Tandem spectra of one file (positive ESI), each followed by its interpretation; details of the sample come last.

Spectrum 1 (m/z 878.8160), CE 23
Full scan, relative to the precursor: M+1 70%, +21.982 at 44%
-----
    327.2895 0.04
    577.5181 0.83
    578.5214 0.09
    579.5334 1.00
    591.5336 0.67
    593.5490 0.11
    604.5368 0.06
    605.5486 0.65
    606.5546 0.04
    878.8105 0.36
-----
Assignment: Level 3: TG 52:1 | C55H104O6 | [M+NH4]+. Sum composition; the individual chains are not resolved. RT 766 s.
Peak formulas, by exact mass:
- 878.8105 precursor
- 605.5486 C39H73O4+
- 593.5490 C38H73O4+
- 591.5336 C38H71O4+
- 579.5334 C37H71O4+
- 577.5181 C37H69O4+

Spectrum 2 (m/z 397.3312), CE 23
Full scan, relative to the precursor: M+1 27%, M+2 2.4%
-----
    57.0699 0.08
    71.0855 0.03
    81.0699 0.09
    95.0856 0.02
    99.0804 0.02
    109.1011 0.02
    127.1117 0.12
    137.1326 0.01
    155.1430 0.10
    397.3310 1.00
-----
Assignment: The ion is C24H45O4+. Likely class: Fatty Acyls. May be an in-source fragment. RT 766 s.
Peak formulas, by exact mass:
- 397.3310 precursor
- 155.1430 C10H19O+
- 137.1326 C10H17+
- 127.1117 C8H15O+
- 109.1011 C8H13+
- 99.0804 C6H11O+
- 95.0856 C7H11+
- 81.0699 C6H9+
- 71.0855 C5H11+
- 57.0699 C4H9+

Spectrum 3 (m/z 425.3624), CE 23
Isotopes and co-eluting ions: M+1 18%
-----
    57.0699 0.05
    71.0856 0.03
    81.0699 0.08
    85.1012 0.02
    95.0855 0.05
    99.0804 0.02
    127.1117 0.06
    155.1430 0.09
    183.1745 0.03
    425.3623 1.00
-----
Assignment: The ion is C26H49O4+. May be an in-source fragment. RT 767 s.
Peak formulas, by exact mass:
- 425.3623 precursor
- 183.1745 C12H23O+
- 155.1430 C10H19O+
- 127.1117 C8H15O+
- 99.0804 C6H11O+
- 95.0855 C7H11+
- 85.1012 C6H13+
- 81.0699 C6H9+
- 71.0856 C5H11+
- 57.0699 C4H9+

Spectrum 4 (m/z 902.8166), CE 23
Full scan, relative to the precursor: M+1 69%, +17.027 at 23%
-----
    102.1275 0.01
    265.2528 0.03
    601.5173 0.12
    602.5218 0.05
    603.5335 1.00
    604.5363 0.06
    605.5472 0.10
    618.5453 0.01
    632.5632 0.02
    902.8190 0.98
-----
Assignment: Level 3: TG 54:3 | C57H104O6 | [M+NH4]+. Sum composition; the individual chains are not resolved. RT 769 s.
Peak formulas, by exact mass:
- 902.8190 precursor
- 603.5335 C39H71O4+
- 601.5173 C39H69O4+

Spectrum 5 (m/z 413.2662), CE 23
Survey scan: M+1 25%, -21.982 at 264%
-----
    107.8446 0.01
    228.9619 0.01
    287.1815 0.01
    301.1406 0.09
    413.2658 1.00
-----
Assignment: The ion is C24H38NaO4+. Likely class: Benzene and substituted derivatives. RT 770 s.
Structure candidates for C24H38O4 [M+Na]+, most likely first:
- 37% Dioctyl Phthalate, CCCCCCCCOC(=O)c1ccccc1C(=O)OCCCCCCCC
- 11% Diisooctyl phthalate, CC(C)CCCCCOC(=O)c1ccccc1C(=O)OCCCCCC(C)C
- 52% other
Peak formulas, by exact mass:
- 413.2658 precursor
- 301.1406 C16H22NaO4+

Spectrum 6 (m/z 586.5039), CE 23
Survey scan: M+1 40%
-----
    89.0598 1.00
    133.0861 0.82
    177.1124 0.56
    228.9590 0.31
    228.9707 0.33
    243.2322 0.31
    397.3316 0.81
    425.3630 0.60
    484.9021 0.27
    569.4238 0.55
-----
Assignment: Best ion formula, uncertain: C34H68NO6+. RT 771 s.
Peak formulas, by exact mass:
- 425.3630 C26H49O4+
- 397.3316 C24H45O4+
- 243.2322 C15H31O2+

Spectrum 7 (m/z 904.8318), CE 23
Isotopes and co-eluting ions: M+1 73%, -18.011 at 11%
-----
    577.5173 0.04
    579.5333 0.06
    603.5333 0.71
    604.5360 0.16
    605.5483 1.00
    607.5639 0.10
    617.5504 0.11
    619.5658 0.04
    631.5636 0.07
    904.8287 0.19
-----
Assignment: triacylglycerol; TG 54:2; C57H106O6; [M+NH4]+. Sum composition; the individual chains are not resolved. RT 771 s.
Peak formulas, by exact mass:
- 904.8287 precursor
- 619.5658 C40H75O4+
- 617.5504 C40H73O4+
- 607.5639 C39H75O4+
- 605.5483 C39H73O4+
- 603.5333 C39H71O4+
- 579.5333 C37H71O4+
- 577.5173 C37H69O4+

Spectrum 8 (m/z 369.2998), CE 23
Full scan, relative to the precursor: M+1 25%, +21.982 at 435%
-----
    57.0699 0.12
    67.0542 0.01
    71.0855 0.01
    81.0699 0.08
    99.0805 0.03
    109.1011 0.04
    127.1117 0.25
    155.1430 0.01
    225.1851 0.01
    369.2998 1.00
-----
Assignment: The ion is C22H41O4+. Likely class: Fatty Acyls. May be an in-source fragment. RT 771 s.
Peak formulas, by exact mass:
- 369.2998 precursor
- 225.1851 C14H25O2+
- 155.1430 C10H19O+
- 127.1117 C8H15O+
- 109.1011 C8H13+
- 99.0805 C6H11O+
- 81.0699 C6H9+
- 71.0855 C5H11+
- 67.0542 C5H7+
- 57.0699 C4H9+

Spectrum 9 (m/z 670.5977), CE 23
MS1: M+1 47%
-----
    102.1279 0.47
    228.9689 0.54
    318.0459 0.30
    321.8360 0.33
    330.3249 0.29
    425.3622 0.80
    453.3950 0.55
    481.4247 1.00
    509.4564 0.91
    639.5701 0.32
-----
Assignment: The ion is C40H80NO6+. Likely class: Glycerolipids. RT 775 s.
Peak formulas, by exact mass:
- 509.4564 C32H61O4+
- 481.4247 C30H57O4+
- 453.3950 C28H53O4+
- 425.3622 C26H49O4+

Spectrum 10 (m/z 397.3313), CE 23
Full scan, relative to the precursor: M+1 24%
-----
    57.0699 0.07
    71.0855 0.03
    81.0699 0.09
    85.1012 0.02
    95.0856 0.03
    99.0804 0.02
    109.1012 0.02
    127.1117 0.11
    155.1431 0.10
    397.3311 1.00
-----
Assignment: The ion is C24H45O4+. Likely class: Fatty Acyls. May be an in-source fragment. RT 777 s.
Peak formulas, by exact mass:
- 397.3311 precursor
- 155.1431 C10H19O+
- 127.1117 C8H15O+
- 109.1012 C8H13+
- 99.0804 C6H11O+
- 95.0856 C7H11+
- 85.1012 C6H13+
- 81.0699 C6H9+
- 71.0855 C5H11+
- 57.0699 C4H9+

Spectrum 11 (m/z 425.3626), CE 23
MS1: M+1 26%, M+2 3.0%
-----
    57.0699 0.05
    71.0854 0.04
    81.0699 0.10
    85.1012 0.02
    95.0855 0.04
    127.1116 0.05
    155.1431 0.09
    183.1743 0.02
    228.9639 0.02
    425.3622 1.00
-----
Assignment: The ion is C26H49O4+. May be an in-source fragment. RT 777 s.
Peak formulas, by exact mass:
- 425.3622 precursor
- 183.1743 C12H23O+
- 155.1431 C10H19O+
- 127.1116 C8H15O+
- 95.0855 C7H11+
- 85.1012 C6H13+
- 81.0699 C6H9+
- 71.0854 C5H11+
- 57.0699 C4H9+

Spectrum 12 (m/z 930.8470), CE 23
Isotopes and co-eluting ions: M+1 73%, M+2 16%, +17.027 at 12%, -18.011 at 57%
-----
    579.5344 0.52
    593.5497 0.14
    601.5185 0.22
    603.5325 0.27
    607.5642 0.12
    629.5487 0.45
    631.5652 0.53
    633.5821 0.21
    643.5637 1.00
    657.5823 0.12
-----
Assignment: Lipid: TG 56:3 (C59H108O6, [M+NH4]+). Sum composition; the individual chains are not resolved. RT 778 s.
Peak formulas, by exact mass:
- 657.5823 C43H77O4+
- 633.5821 C41H77O4+
- 631.5652 C41H75O4+
- 629.5487 C41H73O4+
- 607.5642 C39H75O4+
- 601.5185 C39H69O4+
- 593.5497 C38H73O4+
- 579.5344 C37H71O4+

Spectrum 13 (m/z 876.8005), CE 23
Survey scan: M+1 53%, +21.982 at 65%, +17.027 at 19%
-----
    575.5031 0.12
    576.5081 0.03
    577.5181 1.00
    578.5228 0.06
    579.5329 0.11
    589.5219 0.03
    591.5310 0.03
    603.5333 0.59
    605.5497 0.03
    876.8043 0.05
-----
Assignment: Level 3: TG 52:2 | C55H102O6 | [M+NH4]+. RT 779 s.
Peak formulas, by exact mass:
- 876.8043 precursor
- 603.5333 C39H71O4+
- 579.5329 C37H71O4+
- 577.5181 C37H69O4+
- 575.5031 C37H67O4+

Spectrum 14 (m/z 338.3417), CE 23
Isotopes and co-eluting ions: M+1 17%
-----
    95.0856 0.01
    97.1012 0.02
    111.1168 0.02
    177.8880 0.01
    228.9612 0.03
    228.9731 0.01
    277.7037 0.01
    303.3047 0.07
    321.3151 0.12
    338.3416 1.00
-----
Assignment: The ion is C22H44NO+. RT 779 s.
Peak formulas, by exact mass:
- 338.3416 precursor
- 321.3151 C22H41O+
- 303.3047 C22H39+
- 111.1168 C8H15+
- 97.1012 C7H13+
- 95.0856 C7H11+

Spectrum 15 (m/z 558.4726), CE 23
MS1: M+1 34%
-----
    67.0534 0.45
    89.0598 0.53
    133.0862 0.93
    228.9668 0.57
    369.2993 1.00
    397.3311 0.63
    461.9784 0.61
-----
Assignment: Likely formula C32H60O6 ([M+NH4]+, ion C32H64NO6+). Likely class: Glycerolipids. RT 782 s.
Structure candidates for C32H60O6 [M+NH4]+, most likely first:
- 9% 2,2-bis(octanoyloxymethyl)butyl decanoate, CCCCCCCCCC(=O)OCC(CC)(COC(=O)CCCCCCC)COC(=O)CCCCCCC
- 91% other
Peak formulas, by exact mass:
- 397.3311 C24H45O4+
- 369.2993 C22H41O4+
- 67.0534 C5H7+

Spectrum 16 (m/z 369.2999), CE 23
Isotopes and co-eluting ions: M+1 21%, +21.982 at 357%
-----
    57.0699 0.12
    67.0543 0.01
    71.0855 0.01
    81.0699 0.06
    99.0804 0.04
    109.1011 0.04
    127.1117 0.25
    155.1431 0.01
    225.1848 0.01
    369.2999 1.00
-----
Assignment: The ion is C22H41O4+. Likely class: Fatty Acyls. May be an in-source fragment. RT 782 s.
Peak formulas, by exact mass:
- 369.2999 precursor
- 225.1848 C14H25O2+
- 155.1431 C10H19O+
- 127.1117 C8H15O+
- 109.1011 C8H13+
- 99.0804 C6H11O+
- 81.0699 C6H9+
- 71.0855 C5H11+
- 57.0699 C4H9+

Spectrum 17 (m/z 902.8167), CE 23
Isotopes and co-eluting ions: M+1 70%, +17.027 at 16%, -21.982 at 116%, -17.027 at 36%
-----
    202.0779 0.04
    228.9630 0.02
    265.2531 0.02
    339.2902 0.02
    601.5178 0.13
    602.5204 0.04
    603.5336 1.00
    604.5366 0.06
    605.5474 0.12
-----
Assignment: Best ion formula, uncertain: C57H108NO6+. RT 783 s.
Peak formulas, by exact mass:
- 603.5336 C39H71O4+
- 601.5178 C39H69O4+

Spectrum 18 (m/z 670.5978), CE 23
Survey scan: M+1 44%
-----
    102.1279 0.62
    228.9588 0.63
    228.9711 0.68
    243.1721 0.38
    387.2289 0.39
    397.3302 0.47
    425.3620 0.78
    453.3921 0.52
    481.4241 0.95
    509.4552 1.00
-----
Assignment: The ion is C40H80NO6+. Likely class: Glycerolipids. RT 785 s.
Peak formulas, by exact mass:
- 509.4552 C32H61O4+
- 481.4241 C30H57O4+
- 425.3620 C26H49O4+
- 397.3302 C24H45O4+

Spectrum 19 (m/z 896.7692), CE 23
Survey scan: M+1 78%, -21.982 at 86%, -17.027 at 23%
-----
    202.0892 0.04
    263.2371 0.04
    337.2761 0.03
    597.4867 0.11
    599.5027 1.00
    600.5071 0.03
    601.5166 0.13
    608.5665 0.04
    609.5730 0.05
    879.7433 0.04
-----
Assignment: Lipid: TG 54:6 (C57H98O6, [M+NH4]+). RT 786 s.
Peak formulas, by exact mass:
- 879.7433 C57H99O6+
- 599.5027 C39H67O4+
- 597.4867 C39H65O4+
- 263.2371 C18H31O+

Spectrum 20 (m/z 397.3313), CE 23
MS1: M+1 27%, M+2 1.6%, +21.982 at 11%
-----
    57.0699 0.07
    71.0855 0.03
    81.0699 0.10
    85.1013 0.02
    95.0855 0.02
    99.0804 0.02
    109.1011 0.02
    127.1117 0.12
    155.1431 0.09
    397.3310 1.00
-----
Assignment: The ion is C24H45O4+. Likely class: Fatty Acyls. RT 787 s.
Peak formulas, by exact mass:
- 397.3310 precursor
- 155.1431 C10H19O+
- 127.1117 C8H15O+
- 109.1011 C8H13+
- 99.0804 C6H11O+
- 95.0855 C7H11+
- 85.1013 C6H13+
- 81.0699 C6H9+
- 71.0855 C5H11+
- 57.0699 C4H9+

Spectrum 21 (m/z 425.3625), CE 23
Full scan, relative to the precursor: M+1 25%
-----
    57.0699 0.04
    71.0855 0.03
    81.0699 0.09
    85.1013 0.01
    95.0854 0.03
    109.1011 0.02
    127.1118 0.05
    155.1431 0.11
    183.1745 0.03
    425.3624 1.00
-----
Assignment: The ion is C26H49O4+. May be an in-source fragment. RT 788 s.
Peak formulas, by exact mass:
- 425.3624 precursor
- 183.1745 C12H23O+
- 155.1431 C10H19O+
- 127.1118 C8H15O+
- 109.1011 C8H13+
- 95.0854 C7H11+
- 85.1013 C6H13+
- 81.0699 C6H9+
- 71.0855 C5H11+
- 57.0699 C4H9+

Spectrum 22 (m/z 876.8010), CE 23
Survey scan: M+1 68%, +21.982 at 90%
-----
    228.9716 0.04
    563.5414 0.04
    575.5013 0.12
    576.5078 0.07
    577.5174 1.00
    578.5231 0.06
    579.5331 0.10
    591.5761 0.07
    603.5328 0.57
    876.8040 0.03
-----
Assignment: Level 3: TG 52:2 | C55H102O6 | [M+NH4]+. Only the total of carbons and double bonds is known. RT 790 s.
Peak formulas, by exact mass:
- 876.8040 precursor
- 603.5328 C39H71O4+
- 579.5331 C37H71O4+
- 577.5174 C37H69O4+

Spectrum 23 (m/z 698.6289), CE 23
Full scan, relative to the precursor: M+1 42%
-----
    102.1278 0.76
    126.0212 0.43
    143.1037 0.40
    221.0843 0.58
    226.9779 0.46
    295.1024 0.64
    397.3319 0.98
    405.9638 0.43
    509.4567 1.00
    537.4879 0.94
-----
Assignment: The ion is C42H84NO6+. Likely class: Glycerolipids. RT 793 s.
Peak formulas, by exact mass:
- 537.4879 C34H65O4+
- 509.4567 C32H61O4+
- 397.3319 C24H45O4+

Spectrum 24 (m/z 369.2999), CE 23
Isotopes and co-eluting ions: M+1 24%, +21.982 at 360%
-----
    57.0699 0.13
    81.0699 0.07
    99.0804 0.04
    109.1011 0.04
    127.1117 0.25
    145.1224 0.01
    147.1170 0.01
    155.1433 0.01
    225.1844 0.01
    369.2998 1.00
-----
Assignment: The ion is C22H41O4+. Likely class: Fatty Acyls. May be an in-source fragment. RT 794 s.
Peak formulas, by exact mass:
- 369.2998 precursor
- 225.1844 C14H25O2+
- 155.1433 C10H19O+
- 147.1170 C11H15+
- 145.1224 C8H17O2+
- 127.1117 C8H15O+
- 109.1011 C8H13+
- 99.0804 C6H11O+
- 81.0699 C6H9+
- 57.0699 C4H9+

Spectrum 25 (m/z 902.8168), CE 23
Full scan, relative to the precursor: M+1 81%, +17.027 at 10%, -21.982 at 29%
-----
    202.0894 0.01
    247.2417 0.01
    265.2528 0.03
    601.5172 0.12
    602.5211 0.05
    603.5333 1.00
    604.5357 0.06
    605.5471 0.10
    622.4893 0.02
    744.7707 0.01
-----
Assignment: triacylglycerol; TG 54:3; C57H104O6; [M+NH4]+. Sum composition; the individual chains are not resolved. RT 795 s.
Peak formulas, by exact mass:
- 603.5333 C39H71O4+
- 601.5172 C39H69O4+

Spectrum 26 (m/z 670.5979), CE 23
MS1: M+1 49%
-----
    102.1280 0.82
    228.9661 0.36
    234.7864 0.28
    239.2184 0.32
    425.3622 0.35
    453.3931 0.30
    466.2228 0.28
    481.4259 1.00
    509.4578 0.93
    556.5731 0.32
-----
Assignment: The ion is C40H80NO6+. Likely class: Glycerolipids. RT 796 s.
Peak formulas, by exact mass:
- 509.4578 C32H61O4+
- 481.4259 C30H57O4+
- 453.3931 C28H53O4+
- 425.3622 C26H49O4+

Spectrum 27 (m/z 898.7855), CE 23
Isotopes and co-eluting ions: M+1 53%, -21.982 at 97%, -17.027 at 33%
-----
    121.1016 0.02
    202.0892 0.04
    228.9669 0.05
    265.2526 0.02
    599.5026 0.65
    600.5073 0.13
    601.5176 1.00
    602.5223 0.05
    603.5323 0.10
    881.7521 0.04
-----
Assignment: triacylglycerol; TG 54:5; C57H100O6; [M+NH4]+. RT 797 s.
Peak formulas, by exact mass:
- 601.5176 C39H69O4+
- 599.5026 C39H67O4+

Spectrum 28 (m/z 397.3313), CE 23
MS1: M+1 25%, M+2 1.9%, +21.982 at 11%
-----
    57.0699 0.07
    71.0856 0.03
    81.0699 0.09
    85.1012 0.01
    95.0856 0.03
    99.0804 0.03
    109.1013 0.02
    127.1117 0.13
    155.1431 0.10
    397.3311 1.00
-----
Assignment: The ion is C24H45O4+. Likely class: Fatty Acyls. RT 798 s.
Peak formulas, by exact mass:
- 397.3311 precursor
- 155.1431 C10H19O+
- 127.1117 C8H15O+
- 109.1013 C8H13+
- 99.0804 C6H11O+
- 95.0856 C7H11+
- 85.1012 C6H13+
- 81.0699 C6H9+
- 71.0856 C5H11+
- 57.0699 C4H9+

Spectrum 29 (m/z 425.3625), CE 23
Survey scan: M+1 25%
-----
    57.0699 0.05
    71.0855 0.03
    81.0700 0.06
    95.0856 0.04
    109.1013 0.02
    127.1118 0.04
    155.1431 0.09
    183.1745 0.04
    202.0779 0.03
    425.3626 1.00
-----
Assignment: The ion is C26H49O4+. May be an in-source fragment. RT 800 s.
Peak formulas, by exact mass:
- 425.3626 precursor
- 183.1745 C12H23O+
- 155.1431 C10H19O+
- 127.1118 C8H15O+
- 109.1013 C8H13+
- 95.0856 C7H11+
- 81.0700 C6H9+
- 71.0855 C5H11+
- 57.0699 C4H9+

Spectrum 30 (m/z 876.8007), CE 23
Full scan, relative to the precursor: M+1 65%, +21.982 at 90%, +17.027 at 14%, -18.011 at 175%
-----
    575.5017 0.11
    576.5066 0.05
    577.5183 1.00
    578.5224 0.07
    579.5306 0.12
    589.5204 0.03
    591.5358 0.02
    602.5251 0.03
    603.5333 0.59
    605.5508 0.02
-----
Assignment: Lipid: TG 52:2 (C55H102O6, [M+NH4]+). Sum composition; the individual chains are not resolved. RT 801 s.
Peak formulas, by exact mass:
- 603.5333 C39H71O4+
- 577.5183 C37H69O4+
- 575.5017 C37H67O4+

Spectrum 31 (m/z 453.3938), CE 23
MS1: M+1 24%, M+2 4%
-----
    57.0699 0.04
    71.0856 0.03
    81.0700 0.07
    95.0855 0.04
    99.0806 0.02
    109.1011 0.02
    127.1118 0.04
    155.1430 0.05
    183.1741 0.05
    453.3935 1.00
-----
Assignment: The ion is C28H53O4+. May be an in-source fragment. RT 803 s.
Peak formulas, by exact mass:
- 453.3935 precursor
- 183.1741 C12H23O+
- 155.1430 C10H19O+
- 127.1118 C8H15O+
- 109.1011 C8H13+
- 99.0806 C6H11O+
- 95.0855 C7H11+
- 81.0700 C6H9+
- 71.0856 C5H11+
- 57.0699 C4H9+

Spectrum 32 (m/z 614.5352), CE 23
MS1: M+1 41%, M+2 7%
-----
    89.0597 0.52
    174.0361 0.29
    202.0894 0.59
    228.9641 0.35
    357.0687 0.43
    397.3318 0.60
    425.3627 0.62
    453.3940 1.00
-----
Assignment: Best ion formula, uncertain: C36H72NO6+. RT 804 s.
Peak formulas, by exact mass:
- 453.3940 C28H53O4+
- 425.3627 C26H49O4+
- 397.3318 C24H45O4+

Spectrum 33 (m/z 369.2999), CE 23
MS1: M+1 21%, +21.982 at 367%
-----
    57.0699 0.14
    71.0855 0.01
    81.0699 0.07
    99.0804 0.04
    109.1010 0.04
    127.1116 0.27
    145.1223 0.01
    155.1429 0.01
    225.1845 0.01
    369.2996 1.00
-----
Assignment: The ion is C22H41O4+. Likely class: Fatty Acyls. May be an in-source fragment. RT 805 s.
Peak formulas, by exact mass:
- 369.2996 precursor
- 225.1845 C14H25O2+
- 155.1429 C10H19O+
- 127.1116 C8H15O+
- 109.1010 C8H13+
- 99.0804 C6H11O+
- 81.0699 C6H9+
- 57.0699 C4H9+

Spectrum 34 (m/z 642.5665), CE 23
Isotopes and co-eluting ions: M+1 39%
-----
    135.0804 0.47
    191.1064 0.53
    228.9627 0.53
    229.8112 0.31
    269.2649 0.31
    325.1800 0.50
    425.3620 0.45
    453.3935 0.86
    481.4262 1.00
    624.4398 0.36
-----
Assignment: Best ion formula, uncertain: C38H76NO6+. RT 805 s.
Peak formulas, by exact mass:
- 481.4262 C30H57O4+
- 453.3935 C28H53O4+
- 425.3620 C26H49O4+
- 191.1064 C12H15O2+
- 135.0804 C9H11O+

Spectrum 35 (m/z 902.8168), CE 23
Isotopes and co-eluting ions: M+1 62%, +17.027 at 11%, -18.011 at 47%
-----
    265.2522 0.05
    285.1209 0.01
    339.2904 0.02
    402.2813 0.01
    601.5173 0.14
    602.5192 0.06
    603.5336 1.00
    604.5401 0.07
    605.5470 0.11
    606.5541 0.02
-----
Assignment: triacylglycerol; TG 54:3; C57H104O6; [M+NH4]+. RT 807 s.
Peak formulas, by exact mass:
- 603.5336 C39H71O4+
- 601.5173 C39H69O4+
- 265.2522 C18H33O+

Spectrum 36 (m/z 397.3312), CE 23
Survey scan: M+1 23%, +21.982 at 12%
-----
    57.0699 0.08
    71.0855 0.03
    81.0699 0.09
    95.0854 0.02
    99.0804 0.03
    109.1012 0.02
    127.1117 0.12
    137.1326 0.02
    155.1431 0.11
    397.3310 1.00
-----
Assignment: The ion is C24H45O4+. Likely class: Fatty Acyls. May be an in-source fragment. RT 809 s.
Peak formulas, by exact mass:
- 397.3310 precursor
- 155.1431 C10H19O+
- 137.1326 C10H17+
- 127.1117 C8H15O+
- 109.1012 C8H13+
- 99.0804 C6H11O+
- 95.0854 C7H11+
- 81.0699 C6H9+
- 71.0855 C5H11+
- 57.0699 C4H9+

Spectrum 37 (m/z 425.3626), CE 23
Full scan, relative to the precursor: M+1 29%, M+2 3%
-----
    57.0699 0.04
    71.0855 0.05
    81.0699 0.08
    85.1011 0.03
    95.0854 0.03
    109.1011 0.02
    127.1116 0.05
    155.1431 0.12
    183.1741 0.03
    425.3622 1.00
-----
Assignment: The ion is C26H49O4+. May be an in-source fragment. RT 810 s.
Peak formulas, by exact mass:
- 425.3622 precursor
- 183.1741 C12H23O+
- 155.1431 C10H19O+
- 127.1116 C8H15O+
- 109.1011 C8H13+
- 95.0854 C7H11+
- 85.1011 C6H13+
- 81.0699 C6H9+
- 71.0855 C5H11+
- 57.0699 C4H9+

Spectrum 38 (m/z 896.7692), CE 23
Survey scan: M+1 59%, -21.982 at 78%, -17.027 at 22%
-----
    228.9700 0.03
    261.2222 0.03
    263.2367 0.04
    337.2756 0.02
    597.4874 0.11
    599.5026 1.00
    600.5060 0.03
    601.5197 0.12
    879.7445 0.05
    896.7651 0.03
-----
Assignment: Level 3: TG 54:6 | C57H98O6 | [M+NH4]+. RT 811 s.
Peak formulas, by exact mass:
- 896.7651 precursor
- 879.7445 C57H99O6+
- 601.5197 C39H69O4+
- 599.5026 C39H67O4+
- 597.4874 C39H65O4+
- 263.2367 C18H31O+

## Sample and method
Organism or sample type: Homo sapiens
Mass spectrometer: Thermo Orbitrap Exploris 240
Material: cultured fibroblast cells
Time: 72 hours post infection
Strain: HFF-hTERT fibroblasts
Treatment: HCMV infection (TB40/E-GFP)
This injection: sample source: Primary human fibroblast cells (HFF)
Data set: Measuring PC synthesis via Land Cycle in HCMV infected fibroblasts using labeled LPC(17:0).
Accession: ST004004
